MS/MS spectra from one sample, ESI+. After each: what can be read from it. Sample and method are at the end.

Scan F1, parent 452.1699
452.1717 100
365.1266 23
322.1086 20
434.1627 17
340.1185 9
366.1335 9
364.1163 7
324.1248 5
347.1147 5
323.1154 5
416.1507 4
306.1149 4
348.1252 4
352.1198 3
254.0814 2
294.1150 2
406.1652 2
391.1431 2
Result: The ion is C25H26NO7+. Observed at 724 s.
Peak assignments: 254.0814: C15H12NO3+ (C10H14O4 lost); 294.1150: C18H16NO3+ (C7H10O4 lost); 306.1149: C19H16NO3+ (C6H10O4 lost); 322.1086: C19H16NO4+ (C6H10O3 lost); 323.1154: C19H17NO4+•; 324.1248: C19H18NO4+ (C6H8O3 lost); 340.1185: C19H18NO5+ (C6H8O2 lost); 347.1147: C18H19O7+ (C7H7N lost); 348.1252: C21H18NO4+ (C4H8O3 lost); 352.1198: C20H18NO5+ (C5H8O2 lost); 365.1266: C21H19NO5+•; 406.1652: C24H24NO5+ (CH2O2 lost); 416.1507: C25H22NO5+ (2 H2O lost); 434.1627: C25H24NO6+ (H2O lost); 452.1717: C25H26NO7+ (precursor)

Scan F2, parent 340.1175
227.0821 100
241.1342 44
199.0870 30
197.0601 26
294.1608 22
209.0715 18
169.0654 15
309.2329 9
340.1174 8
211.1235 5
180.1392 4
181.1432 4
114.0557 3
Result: No annotation. Observed at 727 s.

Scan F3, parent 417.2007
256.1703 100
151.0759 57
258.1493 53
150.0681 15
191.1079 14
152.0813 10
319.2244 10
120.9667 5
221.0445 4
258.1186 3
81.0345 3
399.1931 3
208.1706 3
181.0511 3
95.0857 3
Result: No confident match or formula. Observed at 727 s.

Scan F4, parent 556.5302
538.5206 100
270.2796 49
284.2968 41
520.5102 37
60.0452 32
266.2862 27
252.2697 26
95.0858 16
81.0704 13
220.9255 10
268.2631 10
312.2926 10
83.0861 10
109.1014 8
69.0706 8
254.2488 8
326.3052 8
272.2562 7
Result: Ion C34H70NO4+, likely [M+H]+ of C34H69NO4; structure open. Observed at 738 s.
Peak assignments: 60.0452: C2H6NO+; 69.0706: C5H9+; 81.0704: C6H9+; 83.0861: C6H11+; 95.0858: C7H11+; 109.1014: C8H13+; 252.2697: C17H34N+; 254.2488: C16H32NO+; 266.2862: C18H36N+; 270.2796: C17H36NO+; 284.2968: C18H38NO+; 520.5102: C34H66NO2+ (2 H2O lost); 538.5206: C34H68NO3+ (H2O lost)

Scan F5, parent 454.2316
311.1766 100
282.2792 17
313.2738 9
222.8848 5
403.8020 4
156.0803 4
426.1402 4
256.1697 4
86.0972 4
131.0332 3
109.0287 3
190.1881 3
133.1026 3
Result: Unknown. Observed at 734 s.

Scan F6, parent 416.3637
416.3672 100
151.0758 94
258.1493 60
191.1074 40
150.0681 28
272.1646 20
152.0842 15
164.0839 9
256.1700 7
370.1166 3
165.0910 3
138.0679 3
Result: Unassigned. Observed at 733 s.

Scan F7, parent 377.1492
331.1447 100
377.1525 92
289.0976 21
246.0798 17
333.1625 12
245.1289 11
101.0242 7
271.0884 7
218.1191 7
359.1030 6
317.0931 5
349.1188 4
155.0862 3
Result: Ion C22H21N2O4+; neutral C22H20N2O4, RDBE 14; structure open. Observed at 729 s.
Peak assignments: 101.0242: C4H5O3+; 218.1191: C13H16NO2+ (C9H5NO2 lost); 245.1289: C14H17N2O2+ (C8H4O2 lost); 246.0798: C16H10N2O+•; 271.0884: C18H11N2O+ (C4H10O3 lost); 289.0976: C18H13N2O2+ (C4H8O2 lost); 317.0931: C19H13N2O3+ (C3H8O lost); 331.1447: C21H19N2O2+ (CH2O2 lost); 333.1625: C21H21N2O2+ (CO2 lost); 377.1525: C22H21N2O4+ (precursor)

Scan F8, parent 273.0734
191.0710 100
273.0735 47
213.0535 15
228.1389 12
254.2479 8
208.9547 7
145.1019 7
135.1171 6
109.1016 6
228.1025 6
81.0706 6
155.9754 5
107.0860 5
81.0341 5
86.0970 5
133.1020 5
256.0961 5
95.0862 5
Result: Ion C13H14NaO5+, likely [M+Na]+ of C13H14O5; structure open. Observed at 730 s.
Peak assignments: 81.0341: C5H5O+ (C8H9NaO4 lost); 81.0706: C6H9+ (C7H5NaO5 lost); 95.0862: C7H11+ (C6H3NaO5 lost); 107.0860: C8H11+ (C5H3NaO5 lost); 133.1020: C10H13+ (C3HNaO5 lost); 145.1019: C11H13+ (C2HNaO5 lost); 191.0710: C11H11O3+ (C2H3NaO2 lost); 213.0535: C11H10NaO3+ (C2H4O2 lost); 273.0735: C13H14NaO5+ (precursor)

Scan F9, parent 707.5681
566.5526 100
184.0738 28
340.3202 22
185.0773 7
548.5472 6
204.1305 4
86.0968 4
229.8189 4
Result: The ion is C38H80N2O7P+. Observed at 739 s.
Peak assignments: 184.0738: C5H15NO4P+; 566.5526: C36H72NO3+ (C2H8NO4P lost)

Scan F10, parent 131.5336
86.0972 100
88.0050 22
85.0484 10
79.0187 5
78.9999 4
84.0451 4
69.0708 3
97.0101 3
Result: Unassigned. Observed at 724 s.

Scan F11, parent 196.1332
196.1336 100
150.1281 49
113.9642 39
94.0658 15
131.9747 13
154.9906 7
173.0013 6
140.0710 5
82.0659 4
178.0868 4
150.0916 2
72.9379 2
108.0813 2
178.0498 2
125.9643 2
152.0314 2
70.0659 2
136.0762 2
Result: The ion is C11H18NO2+. Observed at 728 s.
Peak assignments: 82.0659: C5H8N+ (C6H10O2 lost); 94.0658: C6H8N+ (C5H10O2 lost); 108.0813: C7H10N+ (C4H8O2 lost); 140.0710: C7H10NO2+ (C4H8 lost); 150.0916: C9H12NO+ (C2H6O lost); 150.1281: C10H16N+ (CH2O2 lost); 196.1336: C11H18NO2+ (precursor)

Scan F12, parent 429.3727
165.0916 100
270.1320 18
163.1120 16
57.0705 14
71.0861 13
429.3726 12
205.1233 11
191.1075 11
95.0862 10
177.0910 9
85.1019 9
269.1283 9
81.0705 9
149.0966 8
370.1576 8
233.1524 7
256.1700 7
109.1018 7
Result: The ion is C29H49O2+. Observed at 737 s.
Peak assignments: 57.0705: C4H9+; 71.0861: C5H11+; 81.0705: C6H9+; 85.1019: C6H13+; 95.0862: C7H11+; 109.1018: C8H13+; 149.0966: C10H13O+; 163.1120: C11H15O+; 165.0916: C10H13O2+; 177.0910: C11H13O2+; 191.1075: C12H15O2+; 205.1233: C13H17O2+; 429.3726: C29H49O2+ (precursor)

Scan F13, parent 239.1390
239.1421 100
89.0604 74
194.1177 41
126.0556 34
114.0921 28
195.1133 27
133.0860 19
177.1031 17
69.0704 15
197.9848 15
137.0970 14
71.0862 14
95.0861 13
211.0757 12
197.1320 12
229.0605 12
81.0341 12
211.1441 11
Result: No annotation. Observed at 733 s.

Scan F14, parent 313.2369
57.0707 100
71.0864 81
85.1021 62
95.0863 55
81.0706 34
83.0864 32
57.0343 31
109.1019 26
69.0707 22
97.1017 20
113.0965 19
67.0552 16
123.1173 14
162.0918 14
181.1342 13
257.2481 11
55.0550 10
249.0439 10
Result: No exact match. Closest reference: MG 14:0 ([M+H-H2O]+ 285.2424), shifted by +27.9949 (+CO). That gives C18H33O4+. The link is tentative. Observed at 732 s.
Peak assignments: 55.0550: C4H7+; 57.0343: C3H5O+; 57.0707: C4H9+; 67.0552: C5H7+; 69.0707: C5H9+; 71.0864: C5H11+; 81.0706: C6H9+; 83.0864: C6H11+; 85.1021: C6H13+; 95.0863: C7H11+; 97.1017: C7H13+; 109.1019: C8H13+; 113.0965: C7H13O+; 123.1173: C9H15+ (C9H18O4 lost)

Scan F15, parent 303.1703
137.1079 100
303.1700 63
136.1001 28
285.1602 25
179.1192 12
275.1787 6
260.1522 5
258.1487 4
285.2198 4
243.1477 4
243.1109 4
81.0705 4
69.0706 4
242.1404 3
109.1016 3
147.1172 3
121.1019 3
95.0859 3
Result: The ion is C17H23N2O3+. Observed at 735 s.
Peak assignments: 136.1001: C8H12N2+•; 137.1079: C8H13N2+ (C9H10O3 lost); 179.1192: C10H15N2O+ (C7H8O2 lost); 285.1602: C17H21N2O2+ (H2O lost); 303.1700: C17H23N2O3+ (precursor)

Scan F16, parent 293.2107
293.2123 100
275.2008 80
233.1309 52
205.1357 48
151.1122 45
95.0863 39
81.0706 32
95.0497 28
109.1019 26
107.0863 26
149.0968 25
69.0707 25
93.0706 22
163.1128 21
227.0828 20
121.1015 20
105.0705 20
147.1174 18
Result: The ion is C18H29O3+. Observed at 724 s.
Peak assignments: 69.0707: C5H9+; 81.0706: C6H9+; 93.0706: C7H9+; 95.0497: C6H7O+ (C12H22O2 lost); 95.0863: C7H11+ (C11H18O3 lost); 105.0705: C8H9+ (C10H20O3 lost); 107.0863: C8H11+ (C10H18O3 lost); 109.1019: C8H13+ (C10H16O3 lost); 121.1015: C9H13+ (C9H16O3 lost); 147.1174: C11H15+ (C7H14O3 lost); 149.0968: C10H13O+ (C8H16O2 lost); 151.1122: C10H15O+ (C8H14O2 lost); 163.1128: C11H15O+ (C7H14O2 lost); 275.2008: C18H27O2+ (H2O lost); 293.2123: C18H29O3+ (precursor)

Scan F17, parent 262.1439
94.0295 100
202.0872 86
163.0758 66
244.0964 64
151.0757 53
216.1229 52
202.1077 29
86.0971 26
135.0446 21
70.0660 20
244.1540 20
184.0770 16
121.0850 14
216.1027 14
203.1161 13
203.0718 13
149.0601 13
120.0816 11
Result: The ion is C15H20NO3+. Observed at 730 s.
Peak assignments: 70.0660: C4H8N+ (C11H12O3 lost); 86.0971: C5H12N+ (C10H8O3 lost); 94.0295: C5H4NO+ (C10H16O2 lost); 120.0816: C8H10N+ (C7H10O3 lost); 135.0446: C8H7O2+ (C7H13NO lost); 149.0601: C9H9O2+ (C6H11NO lost); 151.0757: C9H11O2+ (C6H9NO lost); 163.0758: C10H11O2+ (C5H9NO lost); 184.0770: C12H10NO+ (C3H10O2 lost); 202.0872: C12H12NO2+ (C3H8O lost); 203.0718: C12H11O3+ (C3H9N lost); 216.1027: C13H14NO2+ (C2H6O lost)

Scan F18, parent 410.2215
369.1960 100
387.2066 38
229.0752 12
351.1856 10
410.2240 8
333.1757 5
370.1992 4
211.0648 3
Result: Not annotated. Observed at 732 s.

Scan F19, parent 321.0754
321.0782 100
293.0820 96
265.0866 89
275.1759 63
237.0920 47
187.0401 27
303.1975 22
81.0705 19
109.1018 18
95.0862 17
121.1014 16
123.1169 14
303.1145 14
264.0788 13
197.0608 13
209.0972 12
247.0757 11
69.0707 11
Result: The ion is C19H13O5+. Observed at 735 s.
Peak assignments: 187.0401: C11H7O3+ (C8H6O2 lost); 197.0608: C13H9O2+ (C6H4O3 lost); 237.0920: C16H13O2+ (C3O3 lost); 247.0757: C17H11O2+ (C2H2O3 lost); 264.0788: C17H12O3+•; 265.0866: C17H13O3+ (C2O2 lost); 293.0820: C18H13O4+ (CO lost); 321.0782: C19H13O5+ (precursor)

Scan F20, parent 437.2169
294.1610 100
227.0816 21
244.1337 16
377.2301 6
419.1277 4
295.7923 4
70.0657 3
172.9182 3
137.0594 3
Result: Not annotated. Observed at 727 s.

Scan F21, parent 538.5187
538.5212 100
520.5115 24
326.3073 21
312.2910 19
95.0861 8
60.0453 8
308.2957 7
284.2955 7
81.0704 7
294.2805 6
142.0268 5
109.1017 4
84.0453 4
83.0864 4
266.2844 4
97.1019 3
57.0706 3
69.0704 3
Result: The ion is C34H68NO3+. Observed at 728 s.
Peak assignments: 57.0706: C4H9+; 60.0453: C2H6NO+; 69.0704: C5H9+; 81.0704: C6H9+; 83.0864: C6H11+; 84.0453: C4H6NO+; 95.0861: C7H11+; 97.1019: C7H13+; 109.1017: C8H13+; 266.2844: C18H36N+; 284.2955: C18H38NO+; 294.2805: C19H36NO+; 308.2957: C20H38NO+; 312.2910: C19H38NO2+; 326.3073: C20H40NO2+; 520.5115: C34H66NO2+ (H2O lost); 538.5212: C34H68NO3+ (precursor)

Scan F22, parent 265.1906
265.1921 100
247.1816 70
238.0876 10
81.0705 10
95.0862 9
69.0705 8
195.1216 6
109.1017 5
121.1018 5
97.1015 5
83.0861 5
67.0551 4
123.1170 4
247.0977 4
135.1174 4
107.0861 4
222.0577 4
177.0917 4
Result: The ion is C15H25N2O2+. Observed at 730 s.
Peak assignments: 67.0551: C5H7+ (C10H18N2O2 lost); 69.0705: C5H9+ (C10H16N2O2 lost); 81.0705: C6H9+ (C9H16N2O2 lost); 83.0861: C6H11+ (C9H14N2O2 lost); 95.0862: C7H11+ (C8H14N2O2 lost); 97.1015: C7H13+ (C8H12N2O2 lost); 107.0861: C8H11+ (C7H14N2O2 lost); 109.1017: C8H13+ (C7H12N2O2 lost); 121.1018: C9H13+ (C6H12N2O2 lost); 123.1170: C9H15+ (C6H10N2O2 lost); 135.1174: C10H15+ (C5H10N2O2 lost); 177.0917: C11H13O2+ (C4H12N2 lost); 247.1816: C15H23N2O+ (H2O lost); 265.1921: C15H25N2O2+ (precursor)

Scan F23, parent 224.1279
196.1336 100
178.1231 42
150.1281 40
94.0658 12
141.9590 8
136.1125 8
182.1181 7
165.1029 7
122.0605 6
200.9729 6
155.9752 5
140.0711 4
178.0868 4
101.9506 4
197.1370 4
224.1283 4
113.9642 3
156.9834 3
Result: The ion is C12H18NO3+. Observed at 726 s.
Peak assignments: 94.0658: C6H8N+ (C6H10O3 lost); 122.0605: C7H8NO+ (C5H10O2 lost); 136.1125: C9H14N+ (C3H4O3 lost); 140.0711: C7H10NO2+ (C5H8O lost); 150.1281: C10H16N+ (C2H2O3 lost); 178.0868: C10H12NO2+ (C2H6O lost); 178.1231: C11H16NO+ (CH2O2 lost); 182.1181: C10H16NO2+ (C2H2O lost); 196.1336: C11H18NO2+ (CO lost); 224.1283: C12H18NO3+ (precursor)

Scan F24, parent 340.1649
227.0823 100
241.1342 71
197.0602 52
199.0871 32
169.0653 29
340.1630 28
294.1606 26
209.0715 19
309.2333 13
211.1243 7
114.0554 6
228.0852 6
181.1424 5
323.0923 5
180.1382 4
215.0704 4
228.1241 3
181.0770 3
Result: Ion C19H22N3O3+, likely [M+H]+ of C19H21N3O3; structure open. Observed at 727 s.
Peak assignments: 114.0554: C5H8NO2+; 169.0653: C12H9O+ (C7H13N3O2 lost); 180.1382: C11H18NO+ (C8H4N2O2 lost); 197.0602: C13H9O2+ (C6H13N3O lost); 199.0871: C12H11N2O+ (C7H11NO2 lost); 209.0715: C13H9N2O+ (C6H13NO2 lost); 211.1243: C14H15N2+ (C5H7NO3 lost); 227.0823: C13H11N2O2+ (C6H11NO lost); 241.1342: C15H17N2O+ (C4H5NO2 lost); 294.1606: C18H20N3O+ (CH2O2 lost)
Chance of each structure for C19H21N3O3 [M+H]+: CCC(C)C(NC(=O)c1cc2c([nH]c3ccccc32)c(C)n1)C(=O)O, p=7%; Cc1nc(C(=O)NC(CC(C)C)C(=O)O)cc2c1[nH]c1ccccc12, p=5%; not listed, p=88%

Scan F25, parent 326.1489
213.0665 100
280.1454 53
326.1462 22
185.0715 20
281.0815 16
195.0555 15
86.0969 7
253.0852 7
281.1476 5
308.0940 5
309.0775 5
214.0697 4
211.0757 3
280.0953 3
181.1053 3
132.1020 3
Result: Ion C18H20N3O3+, likely [M+H]+ of C18H19N3O3; structure open. Observed at 727 s.
Peak assignments: 86.0969: C5H12N+; 185.0715: C11H9N2O+ (C7H11NO2 lost); 195.0555: C12H7N2O+ (C6H13NO2 lost); 213.0665: C12H9N2O2+ (C6H11NO lost); 280.1454: C17H18N3O+ (CH2O2 lost)
Chance of each structure for C18H19N3O3 [M+H]+: CC(C)CC(NC(=O)c1cc2c(cn1)[nH]c1ccccc12)C(=O)O, p=22%; CCC(C)C(NC(=O)c1cc2c(cn1)[nH]c1ccccc12)C(=O)O, p=18%; not listed, p=60%

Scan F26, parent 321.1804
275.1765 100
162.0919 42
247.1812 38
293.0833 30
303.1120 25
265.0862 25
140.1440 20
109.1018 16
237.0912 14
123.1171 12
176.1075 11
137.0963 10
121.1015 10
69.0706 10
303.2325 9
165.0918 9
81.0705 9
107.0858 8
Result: The ion is C17H25N2O4+. Observed at 738 s.
Peak assignments: 69.0706: C5H9+; 81.0705: C6H9+; 107.0858: C8H11+; 109.1018: C8H13+; 121.1015: C9H13+; 123.1171: C9H15+ (C8H10N2O4 lost); 137.0963: C9H13O+ (C8H12N2O3 lost); 140.1440: C9H18N+ (C8H7NO4 lost); 162.0919: C10H12NO+ (C7H13NO3 lost); 165.0918: C10H13O2+ (C7H12N2O2 lost); 176.1075: C11H14NO+ (C6H11NO3 lost); 247.1812: C15H23N2O+ (C2H2O3 lost); 275.1765: C16H23N2O2+ (CH2O2 lost)

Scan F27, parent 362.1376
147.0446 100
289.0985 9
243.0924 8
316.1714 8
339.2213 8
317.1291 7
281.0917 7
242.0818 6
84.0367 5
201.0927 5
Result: Unknown. Observed at 743 s.

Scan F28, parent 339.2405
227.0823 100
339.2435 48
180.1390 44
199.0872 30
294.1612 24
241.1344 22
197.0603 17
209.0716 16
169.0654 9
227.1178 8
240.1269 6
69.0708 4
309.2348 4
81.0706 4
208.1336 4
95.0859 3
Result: Unassigned. Observed at 727 s.

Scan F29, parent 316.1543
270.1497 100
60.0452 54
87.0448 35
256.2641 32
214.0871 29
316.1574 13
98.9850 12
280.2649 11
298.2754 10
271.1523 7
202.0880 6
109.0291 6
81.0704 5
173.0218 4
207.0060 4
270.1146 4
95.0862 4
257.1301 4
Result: The ion is C18H22NO4+. Observed at 744 s.
Peak assignments: 60.0452: C2H6NO+; 81.0704: C6H9+; 87.0448: C4H7O2+; 109.0291: C6H5O2+; 202.0880: C12H12NO2+ (C6H10O2 lost); 214.0871: C13H12NO2+ (C5H10O2 lost); 270.1146: C16H16NO3+ (C2H6O lost); 270.1497: C17H20NO2+ (CH2O2 lost); 316.1574: C18H22NO4+ (precursor)

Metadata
Source given for the study: cereal vinegar sediment (food)
Mass spectrometer: Q Exactive HF-X
Preparation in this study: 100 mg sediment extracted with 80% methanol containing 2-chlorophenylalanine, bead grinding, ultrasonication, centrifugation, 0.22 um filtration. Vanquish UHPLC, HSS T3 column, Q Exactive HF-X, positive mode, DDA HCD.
Sample: method: positive mode, HSS T3, Q Exactive HF-X; material: cereal vinegar sediment; extract: 80% methanol
Data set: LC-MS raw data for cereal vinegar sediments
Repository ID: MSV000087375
